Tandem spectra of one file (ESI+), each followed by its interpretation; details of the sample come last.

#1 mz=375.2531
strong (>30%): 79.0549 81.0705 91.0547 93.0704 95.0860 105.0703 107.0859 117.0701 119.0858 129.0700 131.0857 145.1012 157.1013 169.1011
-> Composition C23H35O4+; not identified further. Eluted at 593 s.
Peaks:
79.0549 C6H7+
81.0705 C6H9+
91.0547 C7H7+
93.0704 C7H9+
95.0860 C7H11+
105.0703 C8H9+
107.0859 C8H11+
117.0701 C9H9+
119.0858 C9H11+
129.0700 C10H9+
131.0857 C10H11+
145.1012 C11H13+
157.1013 C12H13+
169.1011 C13H13+

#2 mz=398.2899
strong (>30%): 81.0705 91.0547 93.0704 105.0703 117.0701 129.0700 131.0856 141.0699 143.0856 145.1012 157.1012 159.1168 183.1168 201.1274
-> Composition C22H40NO5+; not identified further. Eluted at 584 s.
Peaks:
81.0705 C6H9+
91.0547 C7H7+
93.0704 C7H9+
105.0703 C8H9+
117.0701 C9H9+
129.0700 C10H9+
131.0856 C10H11+
141.0699 C11H9+
143.0856 C11H11+
145.1012 C11H13+
157.1012 C12H13+
159.1168 C12H15+
183.1168 C14H15+
201.1274 C14H17O+

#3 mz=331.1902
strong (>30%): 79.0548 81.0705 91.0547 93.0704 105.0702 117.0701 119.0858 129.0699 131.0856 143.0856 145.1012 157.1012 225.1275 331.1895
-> Composition C20H27O4+; not identified further. Eluted at 579 s.
Peaks:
79.0548 C6H7+
81.0705 C6H9+
91.0547 C7H7+
93.0704 C7H9+
105.0702 C8H9+
117.0701 C9H9+
119.0858 C9H11+
129.0699 C10H9+
131.0856 C10H11+
143.0856 C11H11+
145.1012 C11H13+
157.1012 C12H13+
225.1275 C16H17O+
331.1895 C20H27O4+ precursor

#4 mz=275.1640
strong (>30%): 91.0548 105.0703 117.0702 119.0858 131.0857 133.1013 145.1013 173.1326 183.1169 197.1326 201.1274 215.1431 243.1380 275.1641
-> Composition C17H23O3+; not identified further. Eluted at 599 s.
Peaks:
91.0548 C7H7+
105.0703 C8H9+
117.0702 C9H9+
119.0858 C9H11+
131.0857 C10H11+
133.1013 C10H13+
145.1013 C11H13+
173.1326 C13H17+
183.1169 C14H15+ loss of C3H8O3
197.1326 C15H17+ loss of C2H6O3
201.1274 C14H17O+ loss of C3H6O2
215.1431 C15H19O+ loss of C2H4O2
243.1380 C16H19O2+ loss of CH4O
275.1641 C17H23O3+ precursor

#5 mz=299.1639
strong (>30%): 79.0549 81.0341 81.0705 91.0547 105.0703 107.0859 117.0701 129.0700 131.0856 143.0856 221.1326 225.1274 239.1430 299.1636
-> Composition C19H23O3+; not identified further. Eluted at 604 s.
Peaks:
79.0549 C6H7+
81.0341 C5H5O+
81.0705 C6H9+
91.0547 C7H7+
105.0703 C8H9+
107.0859 C8H11+
117.0701 C9H9+
129.0700 C10H9+
131.0856 C10H11+
143.0856 C11H11+
221.1326 C17H17+ loss of C2H6O3
225.1274 C16H17O+ loss of C3H6O2
239.1430 C17H19O+ loss of C2H4O2
299.1636 C19H23O3+ precursor

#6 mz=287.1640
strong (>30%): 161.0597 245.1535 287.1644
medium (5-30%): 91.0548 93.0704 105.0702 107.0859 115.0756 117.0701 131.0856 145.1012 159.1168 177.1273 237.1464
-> Composition C18H23O3+; not identified further. Eluted at 583 s.
Peaks:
91.0548 C7H7+
93.0704 C7H9+
105.0702 C8H9+
107.0859 C8H11+
115.0756 C6H11O2+
117.0701 C9H9+
131.0856 C10H11+
145.1012 C11H13+
159.1168 C12H15+
161.0597 C10H9O2+
177.1273 C12H17O+
245.1535 C16H21O2+ loss of C2H2O
287.1644 C18H23O3+ precursor

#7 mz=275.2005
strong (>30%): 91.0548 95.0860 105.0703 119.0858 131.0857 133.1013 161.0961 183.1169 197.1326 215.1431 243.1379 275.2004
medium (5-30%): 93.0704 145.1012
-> Composition C18H27O2+; not identified further. Class: Fatty Acyls. Eluted at 592 s.
Peaks:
91.0548 C7H7+
93.0704 C7H9+
95.0860 C7H11+
105.0703 C8H9+
119.0858 C9H11+
131.0857 C10H11+
133.1013 C10H13+
145.1012 C11H13+
161.0961 C11H13O+
197.1326 C15H17+ loss of C3H10O2
215.1431 C15H19O+ loss of C3H8O
275.2004 C18H27O2+ precursor

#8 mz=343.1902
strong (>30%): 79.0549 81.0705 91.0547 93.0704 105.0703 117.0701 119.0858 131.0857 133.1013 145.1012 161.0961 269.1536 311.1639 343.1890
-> Composition C21H27O4+; not identified further. Eluted at 598 s.
Peaks:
79.0549 C6H7+
81.0705 C6H9+
91.0547 C7H7+
93.0704 C7H9+
105.0703 C8H9+
117.0701 C9H9+
119.0858 C9H11+
131.0857 C10H11+
133.1013 C10H13+
145.1012 C11H13+
161.0961 C11H13O+
269.1536 C18H21O2+ loss of C3H6O2
311.1639 C20H23O3+ loss of CH4O
343.1890 C21H27O4+ precursor

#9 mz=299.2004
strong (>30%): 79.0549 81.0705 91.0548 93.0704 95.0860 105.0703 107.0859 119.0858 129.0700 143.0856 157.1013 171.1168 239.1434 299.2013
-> Composition C20H27O2+; not identified further. Eluted at 595 s.
Peaks:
79.0549 C6H7+
81.0705 C6H9+
91.0548 C7H7+
93.0704 C7H9+
95.0860 C7H11+
105.0703 C8H9+
107.0859 C8H11+
119.0858 C9H11+
129.0700 C10H9+
143.0856 C11H11+
157.1013 C12H13+
171.1168 C13H15+
239.1434 C17H19O+ loss of C3H8O
299.2013 C20H27O2+ precursor

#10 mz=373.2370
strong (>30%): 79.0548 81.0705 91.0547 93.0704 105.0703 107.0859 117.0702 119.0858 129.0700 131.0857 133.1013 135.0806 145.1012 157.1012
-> Level 3: C23H32O4 | [M+H]+ | Prorenoate or isomer | CC12CCC(=O)C=C1C1CC1C1C2CCC2(C)C1CCC2(O)CCC(=O)O. Class: Steroids and steroid derivatives. Eluted at 605 s.
Peaks:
79.0548 C6H7+
81.0705 C6H9+
91.0547 C7H7+
93.0704 C7H9+
105.0703 C8H9+
107.0859 C8H11+
117.0702 C9H9+
119.0858 C9H11+
129.0700 C10H9+
131.0857 C10H11+
133.1013 C10H13+
135.0806 C9H11O+
145.1012 C11H13+
157.1012 C12H13+

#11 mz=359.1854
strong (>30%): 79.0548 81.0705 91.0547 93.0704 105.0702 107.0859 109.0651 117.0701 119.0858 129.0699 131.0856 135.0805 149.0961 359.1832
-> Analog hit: Hydrocortisone | CC12CCC(=O)C=C1CCC1C2C(O)CC2(C)C1CCC2(O)C(=O)CO | [M+H]+ | delta -4.0313 | -H4. So [M+H]+ of C21H26O5. Treat the relationship as a lead only. Eluted at 581 s.
Peaks:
79.0548 C6H7+
81.0705 C6H9+
91.0547 C7H7+
93.0704 C7H9+
105.0702 C8H9+
107.0859 C8H11+
109.0651 C7H9O+
117.0701 C9H9+
119.0858 C9H11+
129.0699 C10H9+
131.0856 C10H11+
135.0805 C9H11O+
359.1832 C21H27O5+ precursor

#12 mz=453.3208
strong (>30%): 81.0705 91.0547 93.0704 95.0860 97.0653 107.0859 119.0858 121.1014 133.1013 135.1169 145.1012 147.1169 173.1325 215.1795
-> Best ion formula, uncertain: C26H45O6+. Eluted at 602 s.
Peaks:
81.0705 C6H9+
91.0547 C7H7+
93.0704 C7H9+
95.0860 C7H11+
97.0653 C6H9O+
107.0859 C8H11+
119.0858 C9H11+
121.1014 C9H13+
133.1013 C10H13+
135.1169 C10H15+
145.1012 C11H13+
147.1169 C11H15+
173.1325 C13H17+
215.1795 C16H23+

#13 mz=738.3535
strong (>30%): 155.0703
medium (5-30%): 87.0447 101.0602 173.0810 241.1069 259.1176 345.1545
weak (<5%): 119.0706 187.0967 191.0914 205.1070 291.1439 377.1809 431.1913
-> Ion C33H56NO17+, likely [M+NH4]+ of C33H52O17; structure open. Class: Carboxylic acids and derivatives. Eluted at 588 s.
Candidates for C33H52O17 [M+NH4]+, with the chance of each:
COC(=O)CC(C)OC(=O)CC(C)OC(=O)CC(C)OC(=O)CC(C)OC(=O)CC(C)OC(=O)CC(C)OC(=O)CC(C)OC(=O)CC(C)O (in silico), p=0.19
not listed, p=0.81
Peaks:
87.0447 C4H7O2+
101.0602 C5H9O2+
119.0706 C5H11O3+
155.0703 C8H11O3+
173.0810 C8H13O4+
205.1070 C9H17O5+
241.1069 C12H17O5+
259.1176 C12H19O6+
291.1439 C13H23O7+
345.1545 C16H25O8+

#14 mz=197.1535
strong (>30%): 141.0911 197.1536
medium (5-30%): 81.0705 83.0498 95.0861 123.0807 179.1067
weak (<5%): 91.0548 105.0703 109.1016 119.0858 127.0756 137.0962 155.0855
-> Composition C12H21O2+; not identified further. Eluted at 594 s.
Peaks:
81.0705 C6H9+
83.0498 C5H7O+
95.0861 C7H11+
105.0703 C8H9+ loss of C4H12O2
119.0858 C9H11+ loss of C3H10O2
123.0807 C8H11O+ loss of C4H10O
127.0756 C7H11O2+ loss of C5H10
137.0962 C9H13O+ loss of C3H8O
141.0911 C8H13O2+ loss of C4H8
197.1536 C12H21O2+ precursor

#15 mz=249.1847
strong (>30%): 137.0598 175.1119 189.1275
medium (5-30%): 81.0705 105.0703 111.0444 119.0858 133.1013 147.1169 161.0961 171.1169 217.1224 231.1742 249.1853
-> Composition C16H25O2+; not identified further. Eluted at 597 s.
Peaks:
81.0705 C6H9+
105.0703 C8H9+
111.0444 C6H7O2+
119.0858 C9H11+
133.1013 C10H13+
137.0598 C8H9O2+
147.1169 C11H15+
161.0961 C11H13O+ loss of C5H12O
171.1169 C13H15+ loss of C3H10O2
175.1119 C12H15O+ loss of C4H10O
189.1275 C13H17O+ loss of C3H8O
231.1742 C16H23O+ loss of H2O
249.1853 C16H25O2+ precursor

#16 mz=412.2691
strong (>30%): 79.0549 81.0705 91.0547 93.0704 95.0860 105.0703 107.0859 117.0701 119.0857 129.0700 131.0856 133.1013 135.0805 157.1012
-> Composition C22H38NO6+; not identified further. Eluted at 595 s.
Peaks:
79.0549 C6H7+
81.0705 C6H9+
91.0547 C7H7+
93.0704 C7H9+
95.0860 C7H11+
105.0703 C8H9+
107.0859 C8H11+
117.0701 C9H9+
119.0857 C9H11+
129.0700 C10H9+
131.0856 C10H11+
133.1013 C10H13+
135.0805 C9H11O+
157.1012 C12H13+

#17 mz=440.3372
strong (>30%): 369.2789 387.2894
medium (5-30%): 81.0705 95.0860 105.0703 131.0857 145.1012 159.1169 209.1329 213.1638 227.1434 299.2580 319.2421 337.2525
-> Composition C25H46NO5+; not identified further. Class: Steroids and steroid derivatives. Eluted at 590 s.
Peaks:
81.0705 C6H9+
95.0860 C7H11+
105.0703 C8H9+
131.0857 C10H11+
145.1012 C11H13+
159.1169 C12H15+
209.1329 C16H17+
213.1638 C16H21+
227.1434 C16H19O+
299.2580 C18H35O3+
337.2525 C24H33O+
369.2789 C25H37O2+ loss of H9NO3
387.2894 C25H39O3+ loss of 2 H2O + NH3

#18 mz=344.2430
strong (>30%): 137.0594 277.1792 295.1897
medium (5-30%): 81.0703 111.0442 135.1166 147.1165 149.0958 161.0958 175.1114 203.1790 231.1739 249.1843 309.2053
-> Ion C18H34NO5+, likely [M+NH4]+ of C18H30O5; structure open. Eluted at 596 s.
Candidates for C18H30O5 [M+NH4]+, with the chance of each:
11-(2-methoxy-3,4-dimethyl-5-oxofuran-2-yl)undecanoic acid, COC1(CCCCCCCCCCC(=O)O)OC(=O)C(C)=C1C, p=0.21
COC(=O)CCCCCCCCCCC1(O)OC(=O)C(C)=C1C, p=0.05
methyl 13-oxo-13-(2-oxooxolan-3-yl)tridecanoate, COC(=O)CCCCCCCCCCCC(=O)C1CCOC1=O, p=0.04
not listed, p=0.70
Peaks:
81.0703 C6H9+
111.0442 C6H7O2+
135.1166 C10H15+
137.0594 C8H9O2+
147.1165 C11H15+
149.0958 C10H13O+
161.0958 C11H13O+
175.1114 C12H15O+
203.1790 C15H23+
231.1739 C16H23O+
249.1843 C16H25O2+ loss of C2H9NO3

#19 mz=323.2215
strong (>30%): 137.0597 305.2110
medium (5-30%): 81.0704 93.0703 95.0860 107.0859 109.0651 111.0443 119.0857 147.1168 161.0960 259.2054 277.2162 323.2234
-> Ion C19H31O4+, likely [M+H]+ of C19H30O4; structure open. Eluted at 583 s.
Peaks:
81.0704 C6H9+
93.0703 C7H9+
95.0860 C7H11+
107.0859 C8H11+
109.0651 C7H9O+
111.0443 C6H7O2+
119.0857 C9H11+
137.0597 C8H9O2+
147.1168 C11H15+
161.0960 C11H13O+
259.2054 C18H27O+ loss of CH2O2 + H2O
277.2162 C18H29O2+ loss of CH2O2
305.2110 C19H29O3+ loss of H2O
323.2234 C19H31O4+ precursor

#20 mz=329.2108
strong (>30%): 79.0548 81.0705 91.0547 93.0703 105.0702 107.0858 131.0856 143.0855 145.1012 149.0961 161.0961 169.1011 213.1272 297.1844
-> Composition C21H29O3+; not identified further. Eluted at 584 s.
Peaks:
79.0548 C6H7+
81.0705 C6H9+
91.0547 C7H7+
93.0703 C7H9+
105.0702 C8H9+
107.0858 C8H11+
131.0856 C10H11+
143.0855 C11H11+
145.1012 C11H13+
149.0961 C10H13O+
161.0961 C11H13O+
169.1011 C13H13+
213.1272 C15H17O+
297.1844 C20H25O2+ loss of CH4O

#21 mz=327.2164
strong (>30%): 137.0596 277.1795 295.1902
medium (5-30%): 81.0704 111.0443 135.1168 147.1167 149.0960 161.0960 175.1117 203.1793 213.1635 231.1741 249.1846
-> Composition C18H31O5+; not identified further. Eluted at 596 s.
Peaks:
81.0704 C6H9+
111.0443 C6H7O2+
135.1168 C10H15+
137.0596 C8H9O2+
147.1167 C11H15+
149.0960 C10H13O+
161.0960 C11H13O+
175.1117 C12H15O+
203.1793 C15H23+
213.1635 C16H21+
231.1741 C16H23O+ loss of C2H8O4
249.1846 C16H25O2+ loss of C2H6O3
277.1795 C17H25O3+ loss of CH6O2
295.1902 C17H27O4+ loss of CH4O

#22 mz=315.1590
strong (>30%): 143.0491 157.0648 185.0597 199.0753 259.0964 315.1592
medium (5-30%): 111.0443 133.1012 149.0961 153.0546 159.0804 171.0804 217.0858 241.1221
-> Composition C19H23O4+; not identified further. Eluted at 591 s.
Peaks:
111.0443 C6H7O2+
133.1012 C10H13+
143.0491 C10H7O+
149.0961 C10H13O+
153.0546 C8H9O3+
157.0648 C11H9O+
159.0804 C11H11O+
171.0804 C12H11O+
185.0597 C12H9O2+
199.0753 C13H11O2+
217.0858 C13H13O3+ loss of C6H10O
241.1221 C16H17O2+ loss of C3H6O2
259.0964 C15H15O4+ loss of C4H8
315.1592 C19H23O4+ precursor

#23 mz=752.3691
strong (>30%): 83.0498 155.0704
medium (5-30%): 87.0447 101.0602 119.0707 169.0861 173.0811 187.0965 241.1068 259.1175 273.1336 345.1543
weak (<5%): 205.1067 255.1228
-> Ion C34H58NO17+, likely [M+NH4]+ of C34H54O17; structure open. Class: Carboxylic acids and derivatives. Eluted at 599 s.
Candidates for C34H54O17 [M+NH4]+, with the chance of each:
CCOC(=O)CC(C)OC(=O)CC(C)OC(=O)CC(C)OC(=O)CC(C)OC(=O)CC(C)OC(=O)CC(C)OC(=O)CC(C)OC(=O)CC(C)O (in silico), p=0.10
not listed, p=0.90
Peaks:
83.0498 C5H7O+
87.0447 C4H7O2+
101.0602 C5H9O2+
119.0707 C5H11O3+
155.0704 C8H11O3+
169.0861 C9H13O3+
173.0811 C8H13O4+
187.0965 C9H15O4+
205.1067 C9H17O5+
241.1068 C12H17O5+
255.1228 C13H19O5+
259.1175 C12H19O6+
273.1336 C13H21O6+
345.1543 C16H25O8+

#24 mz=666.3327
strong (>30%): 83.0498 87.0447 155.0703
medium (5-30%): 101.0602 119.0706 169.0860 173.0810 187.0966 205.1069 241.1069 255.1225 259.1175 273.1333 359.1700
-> Ion C30H52NO15+, likely [M+NH4]+ of C30H48O15; structure open. Class: Carboxylic acids and derivatives. Eluted at 587 s.
Peaks:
83.0498 C5H7O+
87.0447 C4H7O2+
101.0602 C5H9O2+
119.0706 C5H11O3+
155.0703 C8H11O3+
169.0860 C9H13O3+
173.0810 C8H13O4+
187.0966 C9H15O4+
205.1069 C9H17O5+
241.1069 C12H17O5+
255.1225 C13H19O5+
259.1175 C12H19O6+
273.1333 C13H21O6+
359.1700 C17H27O8+

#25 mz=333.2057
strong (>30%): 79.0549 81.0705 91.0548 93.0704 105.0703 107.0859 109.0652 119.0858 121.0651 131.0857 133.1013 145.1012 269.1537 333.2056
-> Composition C20H29O4+; not identified further. Eluted at 586 s.
Peaks:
79.0549 C6H7+
81.0705 C6H9+
91.0548 C7H7+
93.0704 C7H9+
105.0703 C8H9+
107.0859 C8H11+
109.0652 C7H9O+
119.0858 C9H11+
121.0651 C8H9O+
131.0857 C10H11+
133.1013 C10H13+
145.1012 C11H13+
269.1537 C18H21O2+ loss of C2H8O2
333.2056 C20H29O4+ precursor

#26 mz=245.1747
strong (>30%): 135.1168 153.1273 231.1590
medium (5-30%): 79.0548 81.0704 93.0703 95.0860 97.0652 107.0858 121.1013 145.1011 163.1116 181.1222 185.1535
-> Ion C13H25O4+, likely [M+H]+ of C13H24O4; structure open. Class: Fatty Acyls. Eluted at 606 s.
Candidates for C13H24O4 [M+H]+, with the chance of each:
Dimethyl undecanedioate, COC(=O)CCCCCCCCCC(=O)OC, p=0.14
12-methoxy-12-oxododecanoic acid, COC(=O)CCCCCCCCCCC(=O)O, p=0.04
not listed, p=0.82
Peaks:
79.0548 C6H7+
81.0704 C6H9+
93.0703 C7H9+
95.0860 C7H11+
97.0652 C6H9O+
107.0858 C8H11+
121.1013 C9H13+
135.1168 C10H15+
145.1011 C11H13+
153.1273 C10H17O+ loss of C3H8O3
163.1116 C11H15O+ loss of C2H10O3
181.1222 C11H17O2+ loss of C2H8O2
185.1535 C11H21O2+ loss of C2H4O2
231.1590 C12H23O4+ loss of CH2

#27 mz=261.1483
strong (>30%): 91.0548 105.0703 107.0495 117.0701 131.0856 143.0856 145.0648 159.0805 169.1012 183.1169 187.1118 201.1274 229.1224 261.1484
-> Composition C16H21O3+; not identified further. Eluted at 584 s.
Peaks:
91.0548 C7H7+
105.0703 C8H9+
107.0495 C7H7O+
117.0701 C9H9+
131.0856 C10H11+
143.0856 C11H11+
145.0648 C10H9O+
159.0805 C11H11O+
169.1012 C13H13+ loss of C3H8O3
183.1169 C14H15+ loss of C2H6O3
187.1118 C13H15O+ loss of C3H6O2
201.1274 C14H17O+ loss of C2H4O2
229.1224 C15H17O2+ loss of CH4O
261.1484 C16H21O3+ precursor

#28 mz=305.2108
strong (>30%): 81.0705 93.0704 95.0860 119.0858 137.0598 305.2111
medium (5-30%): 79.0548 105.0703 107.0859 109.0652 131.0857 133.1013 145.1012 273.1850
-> Level 3: related to the [M+H]+ ion of nandrolone, CC12CCC3C4=C(CCC3C1CCC2O)CC(=O)CC4, with +CH2O (+30.0106 Da). So [M+H]+ of C19H28O3. The scaffold is a hypothesis. Eluted at 588 s.
Peaks:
79.0548 C6H7+
81.0705 C6H9+
93.0704 C7H9+
95.0860 C7H11+
105.0703 C8H9+
107.0859 C8H11+
109.0652 C7H9O+
119.0858 C9H11+
131.0857 C10H11+
133.1013 C10H13+
137.0598 C8H9O2+
145.1012 C11H13+
305.2111 C19H29O3+ precursor

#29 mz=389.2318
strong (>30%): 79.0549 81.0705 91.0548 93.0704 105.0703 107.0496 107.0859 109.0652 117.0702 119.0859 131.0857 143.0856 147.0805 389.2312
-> Composition C23H33O5+; not identified further. Another ion of the same compound would help confirm this. Eluted at 600 s.
Peaks:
79.0549 C6H7+
81.0705 C6H9+
91.0548 C7H7+
93.0704 C7H9+
105.0703 C8H9+
107.0496 C7H7O+
107.0859 C8H11+
109.0652 C7H9O+
117.0702 C9H9+
119.0859 C9H11+
131.0857 C10H11+
143.0856 C11H11+
147.0805 C10H11O+
389.2312 C23H33O5+ precursor

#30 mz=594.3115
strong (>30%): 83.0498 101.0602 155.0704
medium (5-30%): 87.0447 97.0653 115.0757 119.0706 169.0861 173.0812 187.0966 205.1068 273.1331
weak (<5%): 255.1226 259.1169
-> Ion C27H48NO13+, likely [M+NH4]+ of C27H44O13; structure open. Eluted at 588 s.
Peaks:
83.0498 C5H7O+
87.0447 C4H7O2+
97.0653 C6H9O+
101.0602 C5H9O2+
115.0757 C6H11O2+
119.0706 C5H11O3+
155.0704 C8H11O3+
169.0861 C9H13O3+
173.0812 C8H13O4+
187.0966 C9H15O4+
205.1068 C9H17O5+
255.1226 C13H19O5+
273.1331 C13H21O6+

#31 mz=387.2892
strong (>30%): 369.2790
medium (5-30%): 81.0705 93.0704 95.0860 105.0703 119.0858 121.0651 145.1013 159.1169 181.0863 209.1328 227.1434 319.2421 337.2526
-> Composition C25H39O3+; not identified further. Class: Steroids and steroid derivatives. Eluted at 590 s.
Peaks:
81.0705 C6H9+
93.0704 C7H9+
95.0860 C7H11+
105.0703 C8H9+
119.0858 C9H11+
121.0651 C8H9O+
145.1013 C11H13+
159.1169 C12H15+
181.0863 C10H13O3+
209.1328 C16H17+
227.1434 C16H19O+
319.2421 C24H31+ loss of CH8O3
337.2526 C24H33O+ loss of CH6O2
369.2790 C25H37O2+ loss of H2O

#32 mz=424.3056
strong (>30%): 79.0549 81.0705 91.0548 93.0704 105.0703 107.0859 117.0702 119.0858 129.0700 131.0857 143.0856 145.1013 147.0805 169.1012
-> Ion C24H42NO5+, likely [M+NH4]+ of C24H38O5; structure open. Eluted at 605 s.
Peaks:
79.0549 C6H7+
81.0705 C6H9+
91.0548 C7H7+
93.0704 C7H9+
105.0703 C8H9+
107.0859 C8H11+
117.0702 C9H9+
119.0858 C9H11+
129.0700 C10H9+
131.0857 C10H11+
143.0856 C11H11+
145.1013 C11H13+
147.0805 C10H11O+
169.1012 C13H13+

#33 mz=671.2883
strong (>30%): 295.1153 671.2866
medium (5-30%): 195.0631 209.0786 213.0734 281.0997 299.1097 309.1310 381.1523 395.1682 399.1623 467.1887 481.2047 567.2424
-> Ion C30H48NaO15+, likely [M+Na]+ of C30H48O15; structure open. Class: Carboxylic acids and derivatives. Eluted at 589 s.
Peaks:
195.0631 C8H12NaO4+
209.0786 C9H14NaO4+
213.0734 C8H14NaO5+
281.0997 C12H18NaO6+
295.1153 C13H20NaO6+
299.1097 C12H20NaO7+
309.1310 C14H22NaO6+
381.1523 C17H26NaO8+
395.1682 C18H28NaO8+
399.1623 C17H28NaO9+
467.1887 C21H32NaO10+
481.2047 C22H34NaO10+
567.2424 C26H40NaO12+
671.2866 C30H48NaO15+ precursor

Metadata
Source given for the study: environmental samples
Acquired on: Q Exactive
Material: seawater dissolved organic matter
Extract: PPL solid-phase extraction
Method: positive mode
Study: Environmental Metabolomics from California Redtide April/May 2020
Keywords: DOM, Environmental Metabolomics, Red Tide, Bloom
